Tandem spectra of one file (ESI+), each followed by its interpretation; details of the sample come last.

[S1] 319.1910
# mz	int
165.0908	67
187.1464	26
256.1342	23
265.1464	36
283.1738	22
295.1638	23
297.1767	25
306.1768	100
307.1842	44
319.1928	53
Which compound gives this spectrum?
No annotation. Retention 5.2 min.

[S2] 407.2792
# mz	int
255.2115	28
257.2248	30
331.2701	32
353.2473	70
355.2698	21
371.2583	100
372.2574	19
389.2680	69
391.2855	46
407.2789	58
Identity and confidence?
The ion is C24H39O5+. Retention 5.2 min.
Peak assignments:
m/z 255.2115 C19H27+
m/z 257.2248 C19H29+
m/z 353.2473 C24H33O2+
m/z 371.2583 C24H35O3+
m/z 389.2680 C24H37O4+
m/z 407.2789 C24H39O5+ (precursor)

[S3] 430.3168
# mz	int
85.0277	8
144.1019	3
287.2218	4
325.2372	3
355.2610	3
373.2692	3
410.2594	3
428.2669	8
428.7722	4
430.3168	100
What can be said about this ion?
Fragments are those of a acylcarnitine. Mass fits CAR 16:1;O2, C23H43NO6, as [M+H]+. Retention 5.3 min.
Peak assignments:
m/z 85.0277 C4H5O2+
m/z 144.1019 C7H14NO2+
m/z 287.2218 C16H31O4+
m/z 325.2372 C19H33O4+
m/z 430.3168 C23H44NO6+ (precursor)

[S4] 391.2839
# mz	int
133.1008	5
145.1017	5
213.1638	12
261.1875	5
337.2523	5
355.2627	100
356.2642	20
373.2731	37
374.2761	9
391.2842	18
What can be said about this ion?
The ion is C24H39O4+. Class: Steroids and steroid derivatives. Retention 5.3 min.
Peak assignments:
m/z 133.1008 C10H13+
m/z 145.1017 C11H13+
m/z 213.1638 C16H21+
m/z 337.2523 C24H33O+
m/z 355.2627 C24H35O2+
m/z 373.2731 C24H37O3+
m/z 391.2842 C24H39O4+ (precursor)

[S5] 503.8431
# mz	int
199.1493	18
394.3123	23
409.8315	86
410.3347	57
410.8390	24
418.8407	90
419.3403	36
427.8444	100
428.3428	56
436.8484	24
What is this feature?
Not annotated. Retention 5.7 min.

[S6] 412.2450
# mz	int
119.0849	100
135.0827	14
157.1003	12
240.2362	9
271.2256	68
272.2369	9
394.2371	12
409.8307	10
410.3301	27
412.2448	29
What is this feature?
[M+H]+ of LPE 13:0, C18H38NO7P (rule-based lipid annotation). Retention 5.8 min.
Peak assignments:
m/z 119.0849 C9H11+
m/z 157.1003 C12H13+
m/z 271.2256 C16H31O3+
m/z 412.2448 C18H39NO7P+ (precursor)

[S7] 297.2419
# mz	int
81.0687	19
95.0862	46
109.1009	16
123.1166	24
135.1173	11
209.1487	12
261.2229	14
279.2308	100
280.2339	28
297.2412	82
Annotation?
The ion is C18H33O3+. Retention 5.8 min.
Peak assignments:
m/z 95.0862 C7H11+
m/z 109.1009 C8H13+
m/z 123.1166 C9H15+
m/z 135.1173 C10H15+
m/z 279.2308 C18H31O2+
m/z 297.2412 C18H33O3+ (precursor)

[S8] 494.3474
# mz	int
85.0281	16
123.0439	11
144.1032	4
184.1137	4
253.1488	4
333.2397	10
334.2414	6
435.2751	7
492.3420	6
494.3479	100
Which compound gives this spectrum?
acylcarnitine; CAR 21:4;O2; C28H47NO6; [M+H]+. Retention 5.9 min.
Peak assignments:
m/z 85.0281 C4H5O2+
m/z 123.0439 C7H7O2+
m/z 435.2751 C25H39O6+
m/z 494.3479 C28H48NO6+ (precursor)

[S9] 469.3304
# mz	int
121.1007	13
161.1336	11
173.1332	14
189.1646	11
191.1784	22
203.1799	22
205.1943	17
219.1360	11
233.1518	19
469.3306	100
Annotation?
The ion is C30H45O4+. Retention 5.9 min.
Peak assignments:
m/z 121.1007 C9H13+
m/z 173.1332 C13H17+
m/z 191.1784 C14H23+
m/z 203.1799 C15H23+
m/z 205.1943 C15H25+
m/z 469.3306 C30H45O4+ (precursor)

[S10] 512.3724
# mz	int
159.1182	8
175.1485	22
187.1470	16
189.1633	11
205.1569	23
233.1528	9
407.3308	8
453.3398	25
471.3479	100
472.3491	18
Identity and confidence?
The ion is C32H50NO4+. Another ion of the same compound would help confirm this. Retention 6.1 min.
Peak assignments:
m/z 175.1485 C13H19+
m/z 187.1470 C14H19+
m/z 189.1633 C14H21+
m/z 233.1528 C15H21O2+
m/z 407.3308 C29H43O+
m/z 471.3479 C30H47O4+

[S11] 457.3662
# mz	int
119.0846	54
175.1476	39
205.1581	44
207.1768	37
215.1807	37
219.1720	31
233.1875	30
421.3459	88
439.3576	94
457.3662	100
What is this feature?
The ion is C30H49O3+. Retention 6.2 min.
Peak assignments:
m/z 119.0846 C9H11+
m/z 175.1476 C13H19+
m/z 205.1581 C14H21O+
m/z 421.3459 C30H45O+
m/z 439.3576 C30H47O2+
m/z 457.3662 C30H49O3+ (precursor)

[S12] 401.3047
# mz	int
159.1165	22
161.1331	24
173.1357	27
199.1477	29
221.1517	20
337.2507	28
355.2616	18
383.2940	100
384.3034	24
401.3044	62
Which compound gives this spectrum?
The ion is C26H41O3+. Retention 6.2 min.
Peak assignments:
m/z 159.1165 C12H15+
m/z 161.1331 C12H17+
m/z 199.1477 C15H19+
m/z 337.2507 C24H33O+
m/z 355.2616 C24H35O2+
m/z 383.2940 C26H39O2+
m/z 384.3034 C26H40O2+•
m/z 401.3044 C26H41O3+ (precursor)

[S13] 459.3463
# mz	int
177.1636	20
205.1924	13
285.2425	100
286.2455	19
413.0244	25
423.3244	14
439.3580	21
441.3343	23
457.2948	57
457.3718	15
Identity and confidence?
The ion is C29H47O4+. Retention 6.6 min.
Peak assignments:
m/z 177.1636 C13H21+
m/z 285.2425 C17H33O3+
m/z 423.3244 C29H43O2+
m/z 441.3343 C29H45O3+

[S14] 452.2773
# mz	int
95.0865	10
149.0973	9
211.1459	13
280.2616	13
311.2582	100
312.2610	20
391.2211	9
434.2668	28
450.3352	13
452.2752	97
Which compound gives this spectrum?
The ion is C21H43NO7P+. Class: Glycerophospholipids. Retention 6.6 min.
Peak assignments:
m/z 211.1459 C9H24O3P+
m/z 311.2582 C19H35O3+
m/z 434.2668 C21H41NO6P+
m/z 452.2752 C21H43NO7P+ (precursor)

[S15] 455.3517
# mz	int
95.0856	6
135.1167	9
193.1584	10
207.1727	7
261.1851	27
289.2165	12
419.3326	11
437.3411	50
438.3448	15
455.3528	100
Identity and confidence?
The ion is C30H47O3+. Class: Prenol lipids. Retention 6.8 min.
Peak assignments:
m/z 95.0856 C7H11+
m/z 135.1167 C10H15+
m/z 193.1584 C13H21O+
m/z 261.1851 C17H25O2+
m/z 289.2165 C19H29O2+
m/z 437.3411 C30H45O2+
m/z 455.3528 C30H47O3+ (precursor)

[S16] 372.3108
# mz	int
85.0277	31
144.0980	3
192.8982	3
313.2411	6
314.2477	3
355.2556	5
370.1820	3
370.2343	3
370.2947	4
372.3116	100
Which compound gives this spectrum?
The ion is C21H42NO4+. Retention 6.8 min.
Peak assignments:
m/z 85.0277 C4H5O2+
m/z 372.3116 C21H42NO4+ (precursor)

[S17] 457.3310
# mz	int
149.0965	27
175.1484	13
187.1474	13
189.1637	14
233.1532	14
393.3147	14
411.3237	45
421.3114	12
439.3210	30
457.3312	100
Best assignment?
The ion is C29H45O4+. Retention 6.9 min.
Peak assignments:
m/z 149.0965 C10H13O+
m/z 175.1484 C13H19+
m/z 187.1474 C14H19+
m/z 189.1637 C14H21+
m/z 233.1532 C15H21O2+
m/z 393.3147 C28H41O+
m/z 411.3237 C28H43O2+
m/z 421.3114 C29H41O2+
m/z 439.3210 C29H43O3+
m/z 457.3312 C29H45O4+ (precursor)

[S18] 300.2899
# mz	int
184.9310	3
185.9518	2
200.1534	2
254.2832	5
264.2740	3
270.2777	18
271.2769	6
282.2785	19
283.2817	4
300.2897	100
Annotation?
The ion is C18H38NO2+. Retention 7.2 min.
Peak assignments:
m/z 254.2832 C17H36N+
m/z 270.2777 C17H36NO+
m/z 282.2785 C18H36NO+
m/z 300.2897 C18H38NO2+ (precursor)

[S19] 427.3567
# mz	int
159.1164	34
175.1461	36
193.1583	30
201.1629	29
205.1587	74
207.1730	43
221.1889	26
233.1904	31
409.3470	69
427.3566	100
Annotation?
The ion is C29H47O2+. Retention 7.3 min.
Peak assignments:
m/z 159.1164 C12H15+
m/z 193.1583 C13H21O+
m/z 201.1629 C15H21+
m/z 205.1587 C14H21O+
m/z 207.1730 C14H23O+
m/z 221.1889 C15H25O+
m/z 233.1904 C16H25O+
m/z 409.3470 C29H45O+
m/z 427.3566 C29H47O2+ (precursor)

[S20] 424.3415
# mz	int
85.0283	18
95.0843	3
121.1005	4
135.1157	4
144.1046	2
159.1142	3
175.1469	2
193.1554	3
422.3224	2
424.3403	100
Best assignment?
The ion is C25H46NO4+. Retention 7.4 min.
Peak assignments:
m/z 85.0283 C4H5O2+
m/z 121.1005 C9H13+
m/z 135.1157 C10H15+
m/z 424.3403 C25H46NO4+ (precursor)

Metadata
MS platform: maXis
Preparation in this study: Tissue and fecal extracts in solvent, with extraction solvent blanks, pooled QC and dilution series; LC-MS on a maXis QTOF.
Run type: pooled QC
Study: CalTech murine model autism study
Repository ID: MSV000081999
